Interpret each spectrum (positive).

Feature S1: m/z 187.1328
169.1224 = 7 C10H17O2+
151.1118 = 8 C10H15O+
133.1011 = 3 C10H13+
127.1117 = 14 C8H15O+
123.1168 = 16 C9H15+
113.0597 = 4 C6H9O2+
110.1046 = 4
109.1012 = 100 C8H13+
107.0855 = 7 C8H11+
81.0701 = 3 C6H9+
71.0495 = 4 C4H7O+
69.0702 = 50 C5H9+
67.0546 = 3 C5H7+
Assignment: Level 3: related to the [M+H]+ ion of 6-[(2Z)-pent-2-en-1-yl]oxan-2-one, CCC=CCC1CCCC(=O)O1, with +H2O (+18.0106 Da). (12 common, 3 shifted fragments) That gives C10H19O3+. Likely change: water added: a hydrated form, or a less dehydrated ion of the same compound. The formula is firmer than the structure. It comes off at 2.8 min.

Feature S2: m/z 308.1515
308.1518 = 7 precursor
291.1247 = 12
194.1175 = 5
187.1330 = 5
179.0161 = 4
161.0598 = 9
142.1308 = 4
141.1274 = 82 C9H17O+
130.0500 = 7
124.1202 = 4
123.1169 = 100 C9H15+
122.0271 = 4
114.0663 = 30
95.0856 = 3 C7H11+
85.0286 = 7
81.0701 = 51 C6H9+
76.0396 = 5
67.0546 = 21 C5H7+
59.0496 = 6 C3H7O+
55.0547 = 3 C4H7+
Assignment: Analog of 3-hydroxy-8-undecenoic acid (CCC=CCCCCC(O)CC(=O)O); mass difference +107.0041, +C2H5NO2S. 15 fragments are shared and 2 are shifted. Formula C13H25NO5S, [M+H]+. The link is tentative. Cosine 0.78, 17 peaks. It comes off at 2.8 min.

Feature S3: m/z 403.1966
227.1644 = 11
209.1538 = 64 C13H21O2+
197.1534 = 4
192.1465 = 4
191.1431 = 76 C13H19O+
179.1431 = 7
174.1360 = 5
173.1327 = 100 C13H17+
163.1483 = 10 C12H19+
161.1326 = 26
153.0911 = 25 C9H13O2+
151.1119 = 9 C10H15O+
149.1327 = 10 C11H17+
149.0962 = 5 C10H13O+
147.1169 = 11 C11H15+
145.1013 = 9 C11H13+
141.0183 = 12 C6H5O4+
135.0805 = 4 C9H11O+
133.1012 = 91 C10H13+
131.0856 = 21 C10H11+
123.0805 = 7 C8H11O+
121.1012 = 8 C9H13+
119.0856 = 15 C9H11+
109.1012 = 5 C8H13+
107.0856 = 9 C8H11+
105.0700 = 14 C8H9+
99.0805 = 6
99.0441 = 17
97.0649 = 8 C6H9O+
95.0856 = 10 C7H11+
95.0492 = 24 C6H7O+
93.0700 = 7 C7H9+
85.0649 = 12
85.0286 = 7 C4H5O2+
81.0701 = 8 C6H9+
75.0266 = 5
Assignment: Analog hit: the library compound | CC(=O)CCC1=C(C)C(OC2OC(CO)C(O)C(O)C2O)C(O)CC1(C)C | [M+H-H2O]+ | delta +31.9898 | +O2. (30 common, 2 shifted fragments) That gives C19H31O9+. Treat the relationship as a lead only. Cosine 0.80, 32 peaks. It comes off at 2.6 min.

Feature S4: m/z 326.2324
326.2330 = 21 precursor
308.2211 = 13 C18H30NO3+
280.2268 = 18 C17H30NO2+
253.1546 = 11
251.2006 = 66 C16H27O2+
233.1902 = 26 C16H25O+
215.1796 = 16 C16H23+
159.1172 = 11 C12H15+
149.1326 = 11 C11H17+
148.1118 = 9 C10H14N+
145.1014 = 13 C11H13+
137.0599 = 9 C8H9O2+
135.1169 = 17 C10H15+
133.1012 = 14 C10H13+
131.0856 = 9 C10H11+
125.0960 = 9 C8H13O+
123.1168 = 20 C9H15+
123.0806 = 10 C8H11O+
122.0965 = 8 C8H12N+
121.1012 = 21 C9H13+
120.0811 = 9 C8H10N+
119.0856 = 11 C9H11+
109.1013 = 55 C8H13+
107.0855 = 18 C8H11+
97.1012 = 11 C7H13+
95.0856 = 69 C7H11+
93.0699 = 19 C7H9+
85.0285 = 8 C4H5O2+
83.0857 = 14 C6H11+
81.0701 = 49 C6H9+
79.0545 = 9 C6H7+
76.0396 = 100 C2H6NO2+
69.0702 = 12 C5H9+
67.0546 = 28 C5H7+
59.0497 = 15 C3H7O+
55.0548 = 9 C4H7+
Assignment: Ion formula C18H32NO4+; adduct and structure open. Confidence 0.99. It comes off at 2.9 min.

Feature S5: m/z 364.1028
189.0743 = 4
188.0707 = 100 C11H10NO2+
184.0756 = 3
171.0636 = 4
170.0602 = 82 C11H8NO+
159.0290 = 7 C6H7O5+
146.0601 = 29 C9H8NO+
144.0808 = 10 C10H10N+
141.0182 = 4
135.1168 = 9
131.0340 = 14 C5H7O4+
130.0652 = 12 C9H8N+
113.0233 = 16 C5H5O3+
107.0856 = 6 C8H11+
103.0390 = 3
97.0285 = 3
95.0855 = 4
93.0700 = 10 C7H9+
85.0285 = 29 C4H5O2+
81.0701 = 3
76.0396 = 3
73.0287 = 11 C3H5O2+
71.0131 = 5 C3H3O2+
Assignment: Ion formula C17H18NO8+; adduct and structure open. Confidence 0.98. It comes off at 3.0 min.

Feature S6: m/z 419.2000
244.1736 = 5
243.1703 = 100 C12H23N2O3+
226.1638 = 4
225.1602 = 75 C12H21N2O2+
207.1382 = 3
197.1649 = 14 C11H21N2O+
169.0973 = 5 C8H13N2O2+
141.1022 = 29 C7H13N2O+
141.0183 = 4
113.1073 = 3
86.0965 = 5 C5H12N+
85.0649 = 3
85.0397 = 4 C3H5N2O+
85.0286 = 3
84.0809 = 5 C5H10N+
Assignment: Likely formula C18H30N2O9 ([M+H]+, ion C18H31N2O9+). Confidence 0.99. It comes off at 2.2 min.

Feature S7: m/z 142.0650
142.0653 = 100 precursor
116.0576 = 3
115.0543 = 70 C9H7+
100.1122 = 2
97.1013 = 2
97.0649 = 4
95.0856 = 7
95.0128 = 3
88.0233 = 11
83.0857 = 4
81.0701 = 3
79.0181 = 15
71.0495 = 3
69.0703 = 2
55.0548 = 3
Assignment: Ion formula C10H8N+; adduct and structure open. Possibly formed in the source. Confidence 0.98. It comes off at 2.7 min.

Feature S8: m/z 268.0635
268.0636 = 18 precursor
251.0564 = 6
250.0533 = 100 C12H12NO3S+
222.0586 = 24 C11H12NO2S+
208.0428 = 10 C10H10NO2S+
151.0755 = 5 C9H11O2+
130.0500 = 4
123.0805 = 4
Assignment: Likely formula C12H13NO4S ([M+H]+, ion C12H14NO4S+). Confidence 0.90. It comes off at 2.3 min.

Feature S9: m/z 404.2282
211.1695 = 21 C13H23O2+
211.0966 = 5 C11H15O4+
210.1572 = 5
209.1537 = 3
193.1589 = 18 C13H21O+
193.0859 = 14 C11H13O3+
192.1464 = 4
191.1431 = 4
176.1516 = 7
175.1483 = 100 C13H19+
165.0911 = 4
151.0754 = 3
147.1169 = 3
141.0182 = 3
135.1168 = 11 C10H15+
134.1045 = 4
133.1012 = 72 C10H13+
123.1168 = 3
119.0856 = 42 C9H11+
105.0699 = 4
99.0805 = 5 C6H11O+
95.0856 = 8 C7H11+
81.0701 = 4
Assignment: Likely formula C19H30O8 ([M+NH4]+, ion C19H34NO8+). Confidence 0.97. It comes off at 2.8 min.

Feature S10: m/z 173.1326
173.1326 = 76 precursor
158.1092 = 63 C12H14+•
150.0152 = 10
146.0601 = 9
145.1013 = 52 C11H13+
144.0937 = 19 C11H12+•
143.0856 = 69 C11H11+
137.0963 = 4
137.0598 = 8
133.1013 = 12 C10H13+
132.0892 = 4
131.0856 = 100 C10H11+
130.0781 = 10 C10H10+•
129.0699 = 26 C10H9+
128.1071 = 4
127.0756 = 7
122.0194 = 7
119.0857 = 34 C9H11+
117.0699 = 19 C9H9+
116.0622 = 7
109.1013 = 18 C8H13+
109.0650 = 8
105.0700 = 30 C8H9+
97.0649 = 7
95.0856 = 12 C7H11+
93.0700 = 9 C7H9+
91.0543 = 29 C7H7+
86.0966 = 9
85.0650 = 4
81.0701 = 28 C6H9+
79.0545 = 8 C6H7+
76.0396 = 8
71.0859 = 6 C5H11+
69.0703 = 6 C5H9+
67.0546 = 15 C5H7+
57.0703 = 4
Assignment: Ion formula C13H17+; adduct and structure open. Confidence 1.00. It comes off at 2.6 min.
Ranked candidates: 1,1,6-Trimethyl-1,2-dihydronaphthalene, Cc1ccc2c(c1)C=CCC2(C)C as [M+H]+: 0.19; 4,6,7-trimethyl-1,2,3,4-tetrahydronaphthalen-1-ol, Cc1cc2c(cc1C)C(O)CCC2C as [M+H-H2O]+: 0.09; 2,2,4,7-tetramethyl-1,3-dihydroinden-1-ol, Cc1ccc(C)c2c1CC(C)(C)C2O as [M+H-H2O]+: 0.05; not listed: 0.67

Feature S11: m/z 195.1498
195.1496 = 17 precursor
136.1203 = 4
135.1169 = 100 C10H15+
107.0856 = 21 C8H11+
93.0700 = 15 C7H9+
69.0703 = 4 C5H9+
61.0401 = 8
Assignment: Ion formula C11H19N2O+; adduct and structure open. Confidence 1.00. It comes off at 2.5 min.

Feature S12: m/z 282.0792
282.0793 = 17 precursor
265.0719 = 4
264.0689 = 100 C13H14NO3S+
236.0742 = 63 C12H14NO2S+
Assignment: Best ion formula, uncertain: C13H16NO4S+. Confidence 0.73. It comes off at 2.6 min.

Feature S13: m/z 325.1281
325.1280 = 4 precursor
179.1181 = 5
167.1068 = 26 C10H15O2+
164.0707 = 4
159.0290 = 6 C6H7O5+
149.0963 = 33 C10H13O+
141.0183 = 16 C6H5O4+
139.1118 = 4
134.0965 = 5
131.0856 = 7 C10H11+
131.0340 = 11 C5H7O4+
123.1169 = 12 C9H15+
122.1045 = 4
121.1013 = 100 C9H13+
113.0234 = 11 C5H5O3+
107.0856 = 6 C8H11+
93.0700 = 28 C7H9+
85.0286 = 24 C4H5O2+
84.0810 = 4
81.0701 = 6 C6H9+
79.0545 = 4 C6H7+
Assignment: Ion formula C16H21O7+; adduct and structure open. Confidence 0.99. It comes off at 2.3 min.

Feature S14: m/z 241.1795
224.1730 = 5
223.1694 = 100 C14H23O2+
205.1588 = 42 C14H21O+
205.1232 = 6
187.1482 = 15 C14H19+
181.0860 = 11
177.1639 = 10 C13H21+
163.1481 = 6 C12H19+
163.1119 = 11 C11H15O+
159.1170 = 6 C12H15+
149.1326 = 7 C11H17+
149.0961 = 6
147.1169 = 5 C11H15+
145.1012 = 10 C11H13+
137.0961 = 26
135.1168 = 17 C10H15+
135.0805 = 6
133.1012 = 13
127.0754 = 6
125.0961 = 24 C8H13O+
123.1168 = 5 C9H15+
121.1012 = 16 C9H13+
121.0649 = 5
119.0856 = 10 C9H11+
109.1012 = 23 C8H13+
107.0856 = 29 C8H11+
105.0699 = 5 C8H9+
99.0805 = 15 C6H11O+
97.0649 = 7 C6H9O+
95.0856 = 27 C7H11+
93.0699 = 15 C7H9+
81.0701 = 23 C6H9+
79.0544 = 5 C6H7+
71.0495 = 27 C4H7O+
69.0702 = 15
67.0546 = 12 C5H7+
Assignment: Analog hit: FA 18:2;O | [M+H]+ | delta -56.0626 | -C4H8. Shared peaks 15, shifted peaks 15. Formula C14H24O3, [M+H]+. Treat the relationship as a lead only. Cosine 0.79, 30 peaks. It comes off at 2.8 min.

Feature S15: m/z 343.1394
167.1186 = 4
167.1068 = 17 C10H15O2+
165.0913 = 6 C10H13O2+
163.0756 = 9 C10H11O2+
149.0963 = 28 C10H13O+
141.0183 = 12 C6H5O4+
139.1118 = 6 C9H15O+
137.0962 = 7 C9H13O+
135.0805 = 10 C9H11O+
131.0856 = 7 C10H11+
125.0598 = 4 C7H9O2+
123.1169 = 13 C9H15+
122.1045 = 4
121.1013 = 100 C9H13+
121.0651 = 4 C8H9O+
119.0856 = 9 C9H11+
117.0699 = 5 C9H9+
109.0649 = 4 C7H9O+
107.0856 = 13 C8H11+
105.0700 = 4 C8H9+
95.0856 = 8 C7H11+
93.0700 = 36 C7H9+
91.0543 = 6 C7H7+
85.0286 = 33 C4H5O2+
81.0701 = 13 C6H9+
79.0545 = 7 C6H7+
60.0813 = 7
Assignment: Ion formula C16H23O8+; adduct and structure open. Confidence 1.00. It comes off at 2.4 min.

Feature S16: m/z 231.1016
231.1016 = 21 precursor
137.0598 = 100 C8H9O2+ (*CCc1cc(O)cc(O)c1)
135.1169 = 4
125.0598 = 7 C7H9O2+ (*Cc1cc(O)cc(O)c1)
123.0441 = 8
121.0649 = 73 C8H9O+ (*CCc1ccc(O)cc1)
109.0649 = 6
107.0492 = 43 C7H7O+ hydroxybenzyl
93.0700 = 7
91.0543 = 3
81.0701 = 4
Assignment: [M+H]+, C14H14O3, Oc1ccc(CCc2cc(O)cc(O)c2)cc1, Dihydroresveratrol [level 2]. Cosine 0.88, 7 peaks. It comes off at 2.6 min.

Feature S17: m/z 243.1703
243.1701 = 4 precursor
226.1634 = 4
225.1600 = 77 C12H21N2O2+
225.1136 = 5
215.1182 = 3
207.1018 = 3
197.1648 = 8 C11H21N2O+
187.1230 = 4
169.0972 = 12 C8H13N2O2+
161.0960 = 4 C11H13O+
143.0703 = 4
141.1023 = 100 C7H13N2O+
125.0598 = 6 C7H9O2+
119.0856 = 4
113.1073 = 18 C6H13N2+
113.0346 = 9 C4H5N2O2+
96.0808 = 8 C6H10N+
86.0966 = 5 C5H12N+
85.0398 = 18 C3H5N2O+
84.0810 = 5 C5H10N+
73.0400 = 4
69.0702 = 6 C5H9+
Assignment: Ion formula C12H23N2O3+; adduct and structure open. Confidence 1.00. It comes off at 2.1 min.

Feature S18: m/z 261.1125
261.1114 = 8 precursor
215.1839 = 4
214.1802 = 14
197.1729 = 6
196.1696 = 21
186.0550 = 4
158.0602 = 10
151.0755 = 18 C9H11O2+
138.0631 = 3
137.0598 = 100 C8H9O2+
130.0652 = 6
109.0649 = 3
91.0542 = 3
85.0285 = 4 C4H5O2+
Assignment: Likely formula C15H16O4 ([M+H]+, ion C15H17O4+). Class: Stilbenes. Confidence 0.92. It comes off at 2.7 min.

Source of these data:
Sample origin: Homo sapiens
Instrument: Q Exactive
Study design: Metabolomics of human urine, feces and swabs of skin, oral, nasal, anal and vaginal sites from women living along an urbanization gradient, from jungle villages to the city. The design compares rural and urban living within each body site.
Method: C18 positive ESI, Q Exactive
Clinical group: healthy
Extract: methanol
Material: urine
Data set: Amerindians UrbanizationGradient
